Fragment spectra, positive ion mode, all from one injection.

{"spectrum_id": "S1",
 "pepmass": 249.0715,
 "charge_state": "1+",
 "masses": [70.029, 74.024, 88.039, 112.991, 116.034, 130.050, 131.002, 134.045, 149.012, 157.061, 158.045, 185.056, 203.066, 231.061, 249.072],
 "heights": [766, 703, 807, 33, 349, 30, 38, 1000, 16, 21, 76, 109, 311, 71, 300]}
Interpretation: Tentative: Aspartyl-Aspartate (C8H12N2O7, [M+H]+), NC(CC(=O)O)C(=O)NC(CC(=O)O)C(=O)O, or a close isomer. (Carboxylic acids and derivatives). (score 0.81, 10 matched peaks). Retention time: 2.0 min.
Peak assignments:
70.029 C3H4NO+
74.024 C2H4NO2+
88.039 C3H6NO2+
116.034 C4H6NO3+
130.050 C5H8NO3+
134.045 C4H8NO4+
158.045 C6H8NO4+ loss of C2H5NO3
185.056 C7H9N2O4+ loss of CH2O2 + H2O
203.066 C7H11N2O5+ loss of CH2O2
231.061 C8H11N2O6+ loss of H2O
249.072 C8H13N2O7+ (precursor)

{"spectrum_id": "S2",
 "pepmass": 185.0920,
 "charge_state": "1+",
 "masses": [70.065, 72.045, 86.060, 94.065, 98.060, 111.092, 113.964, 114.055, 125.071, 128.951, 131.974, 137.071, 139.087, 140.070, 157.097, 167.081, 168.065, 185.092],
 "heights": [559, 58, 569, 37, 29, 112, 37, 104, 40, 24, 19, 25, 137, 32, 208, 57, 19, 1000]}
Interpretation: Composition C8H13N2O3+; not identified further. Likely class: Carboxylic acids and derivatives. (p = 1.00). Retention time: 2.1 min.
Peak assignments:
70.065 C4H8N+
72.045 C3H6NO+
86.060 C4H8NO+ loss of C4H5NO2
94.065 C6H8N+ loss of C2H5NO3
98.060 C5H8NO+ loss of C3H5NO2
111.092 C6H11N2+ loss of C2H2O3
114.055 C5H8NO2+ loss of C3H5NO
125.071 C6H9N2O+ loss of C2H4O2
137.071 C7H9N2O+ loss of CH4O2
139.087 C7H11N2O+ loss of CH2O2
140.070 C7H10NO2+ loss of CH3NO
157.097 C7H13N2O2+ loss of CO
167.081 C8H11N2O2+ loss of H2O
185.092 C8H13N2O3+ (precursor)
Chance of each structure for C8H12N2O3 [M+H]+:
19% S,R,R-cyclo(Ala, OHPro), CC1N=C(O)C2CC(O)CN2C1=O
4% O=C1NC(CO)C(=O)N2CCCC12
77% something else

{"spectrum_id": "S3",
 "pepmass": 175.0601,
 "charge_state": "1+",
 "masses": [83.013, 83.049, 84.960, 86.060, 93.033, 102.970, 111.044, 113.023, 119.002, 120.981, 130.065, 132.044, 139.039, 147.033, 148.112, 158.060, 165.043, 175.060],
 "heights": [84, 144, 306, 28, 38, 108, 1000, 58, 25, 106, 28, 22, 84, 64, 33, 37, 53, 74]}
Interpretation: Composition C7H11O5+; not identified further. (p = 1.00). Retention time: 2.0 min.
Peak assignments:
83.013 C4H3O2+ loss of C3H8O3
83.049 C5H7O+ loss of C2H4O4
111.044 C6H7O2+ loss of CH2O2 + H2O
113.023 C5H5O3+ loss of C2H6O2
139.039 C7H7O3+ loss of 2 H2O
175.060 C7H11O5+ (precursor)
Chance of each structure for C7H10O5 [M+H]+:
24% shikimic acid, O=C(O)C1=CC(O)C(O)C(O)C1
7% CC1OC(C(=O)O)=CC(O)C1O
69% something else

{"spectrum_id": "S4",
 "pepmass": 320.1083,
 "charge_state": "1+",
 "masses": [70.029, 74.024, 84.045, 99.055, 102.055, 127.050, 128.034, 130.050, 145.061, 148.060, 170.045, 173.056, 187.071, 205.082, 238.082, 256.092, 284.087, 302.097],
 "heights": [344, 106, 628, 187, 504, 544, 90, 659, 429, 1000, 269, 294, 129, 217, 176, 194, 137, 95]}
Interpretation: Ion C11H18N3O8+, likely [M+H]+ of C11H17N3O8; structure open. (p = 1.00). Retention time: 2.0 min.
Peak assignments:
70.029 C3H4NO+
74.024 C2H4NO2+
84.045 C4H6NO+
99.055 C4H7N2O+
102.055 C4H8NO2+
127.050 C5H7N2O2+
128.034 C5H6NO3+
130.050 C5H8NO3+
145.061 C5H9N2O3+
148.060 C5H10NO4+
170.045 C7H8NO4+
173.056 C6H9N2O4+
187.071 C7H11N2O4+
205.082 C7H13N2O5+
238.082 C10H12N3O4+ loss of CH6O4
256.092 C10H14N3O5+ loss of CH2O2 + H2O
284.087 C11H14N3O6+ loss of 2 H2O
302.097 C11H16N3O7+ loss of H2O
Chance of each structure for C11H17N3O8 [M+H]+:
26% Asp-Gly-Glu, NC(CC(=O)O)C(=O)NCC(=O)NC(CCC(=O)O)C(=O)O
4% NC(CC(=O)NCC(=O)NC(CCC(=O)O)C(=O)O)C(=O)O (in silico)
70% something else

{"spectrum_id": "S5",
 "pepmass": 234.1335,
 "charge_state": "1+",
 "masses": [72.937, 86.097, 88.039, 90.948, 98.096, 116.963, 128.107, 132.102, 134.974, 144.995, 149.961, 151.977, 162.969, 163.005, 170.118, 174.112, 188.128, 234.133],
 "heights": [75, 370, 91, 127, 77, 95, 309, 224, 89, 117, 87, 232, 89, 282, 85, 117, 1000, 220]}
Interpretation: Ion C10H20NO5+, likely [M+H]+ of C10H19NO5; structure open. Likely class: Carboxylic acids and derivatives. (p = 0.94). Retention time: 2.0 min.
Peak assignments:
86.097 C5H12N+
88.039 C3H6NO2+
98.096 C6H12N+
128.107 C7H14NO+
132.102 C6H14NO2+
170.118 C9H16NO2+ loss of CH2O2 + H2O
174.112 C8H16NO3+ loss of C2H4O2
188.128 C9H18NO3+ loss of CH2O2
234.133 C10H20NO5+ (precursor)
Chance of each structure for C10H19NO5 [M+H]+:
16% CC(C)CC(NCC(O)CC(=O)O)C(=O)O (in silico)
84% something else

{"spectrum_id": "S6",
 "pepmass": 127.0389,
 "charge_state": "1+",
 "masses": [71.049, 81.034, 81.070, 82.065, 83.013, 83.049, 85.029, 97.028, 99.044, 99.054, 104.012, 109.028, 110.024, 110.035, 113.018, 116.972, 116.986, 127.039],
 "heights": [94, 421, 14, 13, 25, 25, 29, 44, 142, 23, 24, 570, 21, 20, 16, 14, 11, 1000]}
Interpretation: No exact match. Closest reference: 2,5-Dimethylfuran-3(2H)-one, CC1=CC(=O)C(C)O1 ([M+H]+ 113.0597), shifted by +13.9793 (+O -H2). Ion C6H7O3+, neutral C6H6O3. Reads as CH2 oxidized to a carbonyl. Treat the relationship as a lead only. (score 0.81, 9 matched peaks). Retention time: 1.9 min.
Peak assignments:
71.049 C4H7O+ loss of C2O2
81.034 C5H5O+ loss of CH2O2
83.013 C4H3O2+ loss of C2H4O
85.029 C4H5O2+ loss of C2H2O
99.044 C5H7O2+ loss of CO
109.028 C6H5O2+ loss of H2O
127.039 C6H7O3+ (precursor)

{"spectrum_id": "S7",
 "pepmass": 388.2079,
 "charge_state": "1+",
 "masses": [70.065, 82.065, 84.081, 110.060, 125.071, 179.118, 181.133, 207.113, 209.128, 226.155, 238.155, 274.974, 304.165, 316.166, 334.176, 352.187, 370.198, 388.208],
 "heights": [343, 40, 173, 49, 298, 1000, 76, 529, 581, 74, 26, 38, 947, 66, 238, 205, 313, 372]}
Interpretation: Ion C17H30N3O7+, likely [M+H]+ of C17H29N3O7; structure open. Likely class: Carboxylic acids and derivatives. (p = 0.87). Retention time: 2.0 min.
Peak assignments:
70.065 C4H8N+
84.081 C5H10N+
110.060 C6H8NO+
125.071 C6H9N2O+
179.118 C10H15N2O+
181.133 C10H17N2O+
207.113 C11H15N2O2+
209.128 C11H17N2O2+
226.155 C11H20N3O2+
304.165 C16H22N3O3+ loss of CH8O4
316.166 C17H22N3O3+ loss of H8O4
334.176 C17H24N3O4+ loss of 3 H2O
352.187 C17H26N3O5+ loss of 2 H2O
370.198 C17H28N3O6+ loss of H2O
388.208 C17H30N3O7+ (precursor)
Chance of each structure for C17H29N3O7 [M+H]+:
20% O=C(CNCCCCC1NC(=O)C2CCCN2C1=O)C(O)C(O)C(O)CO (in silico)
80% something else

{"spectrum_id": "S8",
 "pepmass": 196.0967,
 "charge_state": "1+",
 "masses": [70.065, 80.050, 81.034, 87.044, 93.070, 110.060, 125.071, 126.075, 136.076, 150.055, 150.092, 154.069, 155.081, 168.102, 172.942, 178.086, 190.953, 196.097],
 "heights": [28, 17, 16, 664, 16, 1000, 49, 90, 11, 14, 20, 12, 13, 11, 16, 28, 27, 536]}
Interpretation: Composition C10H14NO3+; not identified further. (p = 1.00). Retention time: 2.1 min.
Peak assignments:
87.044 C4H7O2+
110.060 C6H8NO+ loss of C4H6O2
196.097 C10H14NO3+ (precursor)

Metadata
Source: Ampelomyces
Mass spectrometer: Q Exactive
Preparation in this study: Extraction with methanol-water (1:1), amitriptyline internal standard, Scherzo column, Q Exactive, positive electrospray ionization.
Time: 1 month
Extract: methanol-water (1:1)
Material: fungal Filtrate
Method: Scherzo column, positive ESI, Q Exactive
Title: Tomato Endophyte Positive Mode
Tags: Tomato, Endophyte
